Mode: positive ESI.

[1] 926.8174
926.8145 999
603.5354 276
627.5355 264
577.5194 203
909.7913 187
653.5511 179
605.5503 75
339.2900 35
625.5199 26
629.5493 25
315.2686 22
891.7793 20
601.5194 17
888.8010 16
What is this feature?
[M+NH4]+ of TG 56:5, C59H104O6 (rule-based lipid annotation). Eluted at 637 s.
Annotated peaks: 926.8145 = C59H108NO6+ (precursor); 909.7913 = C59H105O6+; 891.7793 = C59H103O5+; 888.8010 = C56H106NO6+; 653.5511 = C43H73O4+; 629.5493 = C41H73O4+; 627.5355 = C41H71O4+; 625.5199 = C41H69O4+; 605.5503 = C39H73O4+; 603.5354 = C39H71O4+; 601.5194 = C39H69O4+; 577.5194 = C37H69O4+; 339.2900 = C21H39O3+; 315.2686 = C22H35O+

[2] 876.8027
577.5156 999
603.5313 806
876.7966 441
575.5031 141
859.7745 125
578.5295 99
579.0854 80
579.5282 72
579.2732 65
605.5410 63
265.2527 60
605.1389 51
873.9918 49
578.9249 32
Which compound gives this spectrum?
[M+NH4]+ of TG 52:2, C55H102O6 (rule-based lipid annotation). Eluted at 640 s.
Annotated peaks: 876.7966 = C55H106NO6+ (precursor); 859.7745 = C55H103O6+; 575.5031 = C37H67O4+; 265.2527 = C18H33O+

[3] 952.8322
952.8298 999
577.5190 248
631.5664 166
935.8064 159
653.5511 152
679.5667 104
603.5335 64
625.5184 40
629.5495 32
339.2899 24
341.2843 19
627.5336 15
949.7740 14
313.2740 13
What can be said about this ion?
[M+NH4]+ of TG 58:6, C61H106O6 (rule-based lipid annotation). Eluted at 640 s.
Annotated peaks: 952.8298 = C61H110NO6+ (precursor); 935.8064 = C61H107O6+; 679.5667 = C45H75O4+; 653.5511 = C43H73O4+; 631.5664 = C41H75O4+; 629.5495 = C41H73O4+; 627.5336 = C41H71O4+; 625.5184 = C41H69O4+; 603.5335 = C39H71O4+; 577.5190 = C37H69O4+; 341.2843 = C24H37O+; 339.2899 = C21H39O3+; 313.2740 = C19H37O3+

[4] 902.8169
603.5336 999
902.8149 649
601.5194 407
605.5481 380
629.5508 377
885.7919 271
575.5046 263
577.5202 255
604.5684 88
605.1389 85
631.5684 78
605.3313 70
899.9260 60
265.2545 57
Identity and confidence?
Lipid: TG 54:3 (C57H104O6, [M+NH4]+). Eluted at 641 s.
Annotated peaks: 902.8149 = C57H108NO6+ (precursor); 885.7919 = C57H105O6+; 631.5684 = C41H75O4+; 629.5508 = C41H73O4+; 605.5481 = C39H73O4+; 604.5684 = C39H74NO3+; 603.5336 = C39H71O4+; 601.5194 = C39H69O4+; 577.5202 = C37H69O4+; 575.5046 = C37H67O4+; 265.2545 = C18H33O+

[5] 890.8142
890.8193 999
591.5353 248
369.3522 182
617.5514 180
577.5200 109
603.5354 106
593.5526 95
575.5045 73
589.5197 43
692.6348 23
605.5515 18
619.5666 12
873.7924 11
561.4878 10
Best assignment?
Level 3: TG 53:2 | C56H104O6 | [M+NH4]+. Eluted at 649 s.
Annotated peaks: 890.8193 = C56H108NO6+ (precursor); 873.7924 = C56H105O6+; 619.5666 = C40H75O4+; 617.5514 = C40H73O4+; 605.5515 = C39H73O4+; 603.5354 = C39H71O4+; 593.5526 = C38H73O4+; 591.5353 = C38H71O4+; 589.5197 = C38H69O4+; 577.5200 = C37H69O4+; 575.5045 = C37H67O4+; 561.4878 = C36H65O4+; 369.3522 = C27H45+

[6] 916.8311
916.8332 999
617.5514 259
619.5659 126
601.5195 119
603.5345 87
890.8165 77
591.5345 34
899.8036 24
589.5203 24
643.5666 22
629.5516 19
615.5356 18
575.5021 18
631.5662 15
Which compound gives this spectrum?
The ion is C58H110NO6+. Likely class: Glycerolipids. Estimated probability 1.00. Eluted at 650 s.
Annotated peaks: 916.8332 = C58H110NO6+ (precursor); 899.8036 = C58H107O6+; 890.8165 = C56H108NO6+; 643.5666 = C42H75O4+; 631.5662 = C41H75O4+; 629.5516 = C41H73O4+; 619.5659 = C40H75O4+; 617.5514 = C40H73O4+; 615.5356 = C40H71O4+; 603.5345 = C39H71O4+; 601.5195 = C39H69O4+; 591.5345 = C38H71O4+; 589.5203 = C38H69O4+; 575.5021 = C37H67O4+

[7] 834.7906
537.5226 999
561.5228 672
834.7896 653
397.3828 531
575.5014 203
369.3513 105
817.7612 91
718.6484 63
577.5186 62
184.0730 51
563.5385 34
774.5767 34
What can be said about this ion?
Ion C53H104NO5+, likely [M+NH4]+ of C53H100O5; structure open. Likely class: Glycerolipids. Estimated probability 0.96. Eluted at 653 s.
Annotated peaks: 834.7896 = C53H104NO5+ (precursor); 817.7612 = C53H101O5+; 577.5186 = C37H69O4+; 561.5228 = C37H69O3+; 537.5226 = C35H69O3+; 397.3828 = C29H49+; 369.3513 = C27H45+

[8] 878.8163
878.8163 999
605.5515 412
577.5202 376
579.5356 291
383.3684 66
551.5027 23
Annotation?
Lipid: TG 52:1 (C55H104O6, [M+NH4]+). Sum composition; the individual chains are not resolved. Eluted at 654 s.
Annotated peaks: 878.8163 = C55H108NO6+ (precursor); 605.5515 = C39H73O4+; 579.5356 = C37H71O4+; 577.5202 = C37H69O4+; 551.5027 = C35H67O4+; 383.3684 = C28H47+

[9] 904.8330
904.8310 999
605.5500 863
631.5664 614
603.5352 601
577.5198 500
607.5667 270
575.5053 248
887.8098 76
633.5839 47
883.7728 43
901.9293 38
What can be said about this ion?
[M+NH4]+ of TG 54:2, C57H106O6 (rule-based lipid annotation). Eluted at 654 s.
Annotated peaks: 904.8310 = C57H110NO6+ (precursor); 887.8098 = C57H107O6+; 633.5839 = C41H77O4+; 631.5664 = C41H75O4+; 607.5667 = C39H75O4+; 605.5500 = C39H73O4+; 603.5352 = C39H71O4+; 577.5198 = C37H69O4+; 575.5053 = C37H67O4+

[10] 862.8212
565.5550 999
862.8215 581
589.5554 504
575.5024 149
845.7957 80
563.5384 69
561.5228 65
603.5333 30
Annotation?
C55H104O5, seen as [M+NH4]+: TG O-52:2. Only the total of carbons and double bonds is known. Belongs to ether triacylglycerol. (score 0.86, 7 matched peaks). Eluted at 665 s.
Annotated peaks: 862.8215 = C55H108NO5+ (precursor); 589.5554 = C39H73O3+; 565.5550 = C37H73O3+; 561.5228 = C37H69O3+

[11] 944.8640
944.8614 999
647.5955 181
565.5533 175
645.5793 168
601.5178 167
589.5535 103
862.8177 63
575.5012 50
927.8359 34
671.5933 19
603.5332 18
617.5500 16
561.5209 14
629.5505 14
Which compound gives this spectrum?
Level 3: TG 57:3 | C60H110O6 | [M+NH4]+. Eluted at 665 s.
Annotated peaks: 944.8614 = C60H114NO6+ (precursor); 927.8359 = C60H111O6+; 862.8177 = C59H106O3+•; 647.5955 = C42H79O4+; 645.5793 = C42H77O4+; 629.5505 = C41H73O4+; 617.5500 = C40H73O4+; 603.5332 = C39H71O4+; 601.5178 = C39H69O4+; 589.5535 = C39H73O3+; 575.5012 = C37H67O4+; 565.5533 = C37H73O3+

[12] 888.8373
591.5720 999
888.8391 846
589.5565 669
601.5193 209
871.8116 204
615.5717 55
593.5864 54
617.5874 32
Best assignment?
Ion formula probably C57H110NO5+. Eluted at 667 s.
Annotated peaks: 888.8391 = C57H110NO5+ (precursor); 871.8116 = C57H107O5+; 615.5717 = C41H75O3+; 593.5864 = C39H77O3+; 591.5720 = C39H75O3+; 589.5565 = C39H73O3+

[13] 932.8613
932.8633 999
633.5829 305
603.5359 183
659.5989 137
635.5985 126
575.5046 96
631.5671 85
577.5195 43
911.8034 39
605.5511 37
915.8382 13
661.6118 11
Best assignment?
[M+NH4]+ of TG 56:2, C59H110O6 (rule-based lipid annotation). Only the total of carbons and double bonds is known. Eluted at 669 s.
Annotated peaks: 932.8633 = C59H114NO6+ (precursor); 915.8382 = C59H111O6+; 659.5989 = C43H79O4+; 635.5985 = C41H79O4+; 633.5829 = C41H77O4+; 631.5671 = C41H75O4+; 605.5511 = C39H73O4+; 603.5359 = C39H71O4+; 577.5195 = C37H69O4+; 575.5046 = C37H67O4+

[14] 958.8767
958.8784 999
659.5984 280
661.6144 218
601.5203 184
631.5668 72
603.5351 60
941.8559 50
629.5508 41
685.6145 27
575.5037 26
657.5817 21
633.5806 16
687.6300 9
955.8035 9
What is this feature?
Level 3: TG 58:3 | C61H112O6 | [M+NH4]+. Eluted at 670 s.
Annotated peaks: 958.8784 = C61H116NO6+ (precursor); 941.8559 = C61H113O6+; 685.6145 = C45H81O4+; 661.6144 = C43H81O4+; 659.5984 = C43H79O4+; 657.5817 = C43H77O4+; 633.5806 = C41H77O4+; 631.5668 = C41H75O4+; 629.5508 = C41H73O4+; 603.5351 = C39H71O4+; 601.5203 = C39H69O4+; 575.5037 = C37H67O4+

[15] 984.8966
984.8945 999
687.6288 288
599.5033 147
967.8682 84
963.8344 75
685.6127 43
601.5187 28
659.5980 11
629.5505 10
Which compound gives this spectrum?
Lipid: TG 60:4 (C63H114O6, [M+NH4]+). Eluted at 673 s.
Annotated peaks: 984.8945 = C63H118NO6+ (precursor); 967.8682 = C63H115O6+; 687.6288 = C45H83O4+; 685.6127 = C45H81O4+; 601.5187 = C39H69O4+; 599.5033 = C39H67O4+

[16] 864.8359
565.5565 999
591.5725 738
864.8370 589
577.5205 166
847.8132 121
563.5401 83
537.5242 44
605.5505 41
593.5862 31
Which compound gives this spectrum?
Ion formula probably C55H110NO5+. Eluted at 675 s.
Annotated peaks: 864.8370 = C55H110NO5+ (precursor); 847.8132 = C55H107O5+; 591.5725 = C39H75O3+; 565.5565 = C37H73O3+; 563.5401 = C37H71O3+; 537.5242 = C35H69O3+

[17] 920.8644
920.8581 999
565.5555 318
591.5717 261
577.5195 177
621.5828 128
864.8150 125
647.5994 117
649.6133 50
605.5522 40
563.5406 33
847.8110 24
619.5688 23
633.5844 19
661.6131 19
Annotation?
[M+NH4]+ of TG 55:1, C58H110O6 (rule-based lipid annotation). Eluted at 676 s.
Annotated peaks: 920.8581 = C58H114NO6+ (precursor); 847.8110 = C55H107O5+; 661.6131 = C43H81O4+; 649.6133 = C42H81O4+; 647.5994 = C42H79O4+; 633.5844 = C41H77O4+; 621.5828 = C40H77O4+; 619.5688 = C40H75O4+; 605.5522 = C39H73O4+; 591.5717 = C39H75O3+; 577.5195 = C37H69O4+; 565.5555 = C37H73O3+; 563.5406 = C37H71O3+

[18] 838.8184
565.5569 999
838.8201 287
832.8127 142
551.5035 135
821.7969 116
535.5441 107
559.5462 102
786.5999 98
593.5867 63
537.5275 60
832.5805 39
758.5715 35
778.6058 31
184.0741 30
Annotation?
Ion formula probably C53H108NO5+. Eluted at 677 s.
Annotated peaks: 838.8201 = C53H108NO5+ (precursor); 821.7969 = C53H105O5+; 593.5867 = C39H77O3+; 565.5569 = C37H73O3+; 537.5275 = C35H69O3+; 535.5441 = C36H71O2+

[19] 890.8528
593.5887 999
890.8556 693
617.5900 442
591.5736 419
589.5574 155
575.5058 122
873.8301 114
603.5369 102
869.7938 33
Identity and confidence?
Ion formula probably C57H112NO5+. Eluted at 678 s.
Annotated peaks: 890.8556 = C57H112NO5+ (precursor); 873.8301 = C57H109O5+; 617.5900 = C41H77O3+; 593.5887 = C39H77O3+; 591.5736 = C39H75O3+; 589.5574 = C39H73O3+

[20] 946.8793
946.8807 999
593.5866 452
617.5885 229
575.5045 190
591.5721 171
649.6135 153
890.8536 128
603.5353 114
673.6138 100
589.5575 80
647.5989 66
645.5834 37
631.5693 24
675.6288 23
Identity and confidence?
The ion is C60H116NO6+. Likely class: Glycerolipids. Estimated probability 0.98. Eluted at 678 s.
Annotated peaks: 946.8807 = C60H116NO6+ (precursor); 890.8536 = C57H112NO5+; 675.6288 = C44H83O4+; 673.6138 = C44H81O4+; 649.6135 = C42H81O4+; 647.5989 = C42H79O4+; 645.5834 = C42H77O4+; 631.5693 = C41H75O4+; 617.5885 = C41H77O3+; 603.5353 = C39H71O4+; 593.5866 = C39H77O3+; 591.5721 = C39H75O3+; 589.5575 = C39H73O3+; 575.5045 = C37H67O4+

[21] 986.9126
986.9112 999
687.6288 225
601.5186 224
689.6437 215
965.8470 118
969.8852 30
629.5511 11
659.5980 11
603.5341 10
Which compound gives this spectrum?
Level 3: TG 60:3 | C63H116O6 | [M+NH4]+. Eluted at 687 s.
Annotated peaks: 986.9112 = C63H120NO6+ (precursor); 969.8852 = C63H117O6+; 689.6437 = C45H85O4+; 687.6288 = C45H83O4+; 659.5980 = C43H79O4+; 629.5511 = C41H73O4+; 603.5341 = C39H71O4+; 601.5186 = C39H69O4+

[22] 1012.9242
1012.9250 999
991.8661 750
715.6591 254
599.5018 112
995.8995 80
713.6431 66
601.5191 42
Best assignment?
Lipid: TG 62:4 (C65H118O6, [M+NH4]+). Eluted at 688 s.
Annotated peaks: 1012.9250 = C65H122NO6+ (precursor); 995.8995 = C65H119O6+; 715.6591 = C47H87O4+; 713.6431 = C47H85O4+; 601.5191 = C39H69O4+; 599.5018 = C39H67O4+

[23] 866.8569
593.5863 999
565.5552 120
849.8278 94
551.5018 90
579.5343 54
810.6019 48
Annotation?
Ion formula probably C55H112NO5+. Eluted at 693 s.
Annotated peaks: 849.8278 = C55H109O5+; 593.5863 = C39H77O3+; 565.5552 = C37H73O3+

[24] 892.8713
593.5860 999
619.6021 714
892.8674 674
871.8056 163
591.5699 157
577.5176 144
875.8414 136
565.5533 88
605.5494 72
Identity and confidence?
Ion formula probably C57H114NO5+. Eluted at 693 s.
Annotated peaks: 892.8674 = C57H114NO5+ (precursor); 875.8414 = C57H111O5+; 619.6021 = C41H79O3+; 593.5860 = C39H77O3+; 591.5699 = C39H75O3+; 565.5533 = C37H73O3+

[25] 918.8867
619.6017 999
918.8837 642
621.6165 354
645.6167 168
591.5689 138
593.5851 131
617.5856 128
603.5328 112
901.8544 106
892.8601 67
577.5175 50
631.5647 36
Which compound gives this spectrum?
Ion formula probably C59H116NO5+. Eluted at 693 s.
Annotated peaks: 918.8837 = C59H116NO5+ (precursor); 901.8544 = C59H113O5+; 645.6167 = C43H81O3+; 621.6165 = C41H81O3+; 619.6017 = C41H79O3+; 617.5856 = C41H77O3+; 593.5851 = C39H77O3+; 591.5689 = C39H75O3+; 577.5175 = C37H69O4+

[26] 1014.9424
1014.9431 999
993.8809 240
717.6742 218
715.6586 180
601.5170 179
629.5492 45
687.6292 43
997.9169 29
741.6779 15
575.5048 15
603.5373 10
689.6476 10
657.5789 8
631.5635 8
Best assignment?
Level 3: TG 62:3 | C65H120O6 | [M+NH4]+. Eluted at 704 s.
Annotated peaks: 1014.9431 = C65H124NO6+ (precursor); 997.9169 = C65H121O6+; 741.6779 = C49H89O4+; 717.6742 = C47H89O4+; 715.6586 = C47H87O4+; 689.6476 = C45H85O4+; 687.6292 = C45H83O4+; 629.5492 = C41H73O4+; 603.5373 = C39H71O4+; 601.5170 = C39H69O4+; 575.5048 = C37H67O4+

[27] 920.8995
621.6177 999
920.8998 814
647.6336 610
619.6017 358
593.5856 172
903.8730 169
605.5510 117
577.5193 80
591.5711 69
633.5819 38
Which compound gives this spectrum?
Ion formula probably C59H118NO5+. Eluted at 712 s.
Annotated peaks: 920.8998 = C59H118NO5+ (precursor); 903.8730 = C59H115O5+; 647.6336 = C43H83O3+; 621.6177 = C41H81O3+; 619.6017 = C41H79O3+; 593.5856 = C39H77O3+; 591.5711 = C39H75O3+

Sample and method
Species: Mus musculus
Preparation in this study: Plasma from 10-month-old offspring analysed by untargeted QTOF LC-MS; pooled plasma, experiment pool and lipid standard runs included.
Treatment: maternal control diet plus BPA
Time: 10 months
Material: plasma
Project: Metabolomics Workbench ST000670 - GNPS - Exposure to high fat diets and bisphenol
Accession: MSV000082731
